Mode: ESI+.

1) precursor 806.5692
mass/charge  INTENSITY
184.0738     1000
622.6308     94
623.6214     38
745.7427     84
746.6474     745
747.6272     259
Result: phosphatidylcholine; PC 38:6; C46H80NO8P; [M+H]+. Retention time: 17.8 min.
Peaks:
184.0738 C5H15NO4P+
622.6308 C44H80N+

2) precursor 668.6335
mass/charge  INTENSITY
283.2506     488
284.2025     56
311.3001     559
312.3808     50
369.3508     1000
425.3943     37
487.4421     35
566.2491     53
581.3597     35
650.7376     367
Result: The ion is C45H82NO2+. Estimated probability 1.00. Retention time: 29.4 min.
Peaks:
284.2025 C19H26NO+
369.3508 C27H45+

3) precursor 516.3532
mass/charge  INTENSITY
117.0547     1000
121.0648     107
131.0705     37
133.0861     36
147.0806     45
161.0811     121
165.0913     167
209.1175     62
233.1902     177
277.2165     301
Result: Ion C27H50NO8+, likely [M+NH4]+ of C27H46O8; structure open. Estimated probability 0.99. Retention time: 6.4 min.
Peaks:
117.0547 C5H9O3+
121.0648 C8H9O+
147.0806 C10H11O+
161.0811 C7H13O4+
165.0913 C10H13O2+
209.1175 C12H17O3+
233.1902 C16H25O+
277.2165 C18H29O2+
Chance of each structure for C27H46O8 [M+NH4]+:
COC(=O)COCCOCCOCCOCCOCCOc1ccc(C(C)(C)CC(C)(C)C)cc1 (in silico) 23%
other 77%

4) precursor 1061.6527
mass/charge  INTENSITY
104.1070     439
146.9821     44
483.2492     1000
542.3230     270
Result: The ion is C52H100N2NaO14P2+. Likely class: Glycerophospholipids. Estimated probability 0.91. Retention time: 6.9 min.
Peaks:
104.1070 C5H14NO+
146.9821 C2H5NaO4P+

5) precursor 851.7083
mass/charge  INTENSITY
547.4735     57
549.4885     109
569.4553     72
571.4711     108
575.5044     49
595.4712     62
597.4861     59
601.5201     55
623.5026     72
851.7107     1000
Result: Ion C53H96NaO6+, likely [M+Na]+ of C53H96O6; structure open. Likely class: Glycerolipids. Estimated probability 0.97. Retention time: 27.2 min.
Peaks:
547.4735 C35H63O4+
595.4712 C37H64NaO4+
623.5026 C39H68NaO4+
851.7107 precursor

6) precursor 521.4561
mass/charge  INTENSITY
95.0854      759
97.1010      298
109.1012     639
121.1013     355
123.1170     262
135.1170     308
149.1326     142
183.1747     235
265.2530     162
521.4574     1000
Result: Ion C33H61O4+, likely [M+H-H2O]+ of C33H62O5; structure open. Estimated probability 0.95. Retention time: 27.2 min.
Peaks:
95.0854 C7H11+
97.1010 C7H13+
109.1012 C8H13+
121.1013 C9H13+
123.1170 C9H15+
135.1170 C10H15+
149.1326 C11H17+
183.1747 C12H23O+
265.2530 C18H33O+
521.4574 precursor

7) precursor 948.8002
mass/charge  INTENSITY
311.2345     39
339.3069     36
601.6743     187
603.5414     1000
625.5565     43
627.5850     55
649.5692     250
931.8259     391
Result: The ion is C61H106NO6+. Estimated probability 0.98. Retention time: 27.4 min.
Peaks:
625.5565 C42H73O3+
627.5850 C46H75+

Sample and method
MS platform: LTQ Velos ETD
Run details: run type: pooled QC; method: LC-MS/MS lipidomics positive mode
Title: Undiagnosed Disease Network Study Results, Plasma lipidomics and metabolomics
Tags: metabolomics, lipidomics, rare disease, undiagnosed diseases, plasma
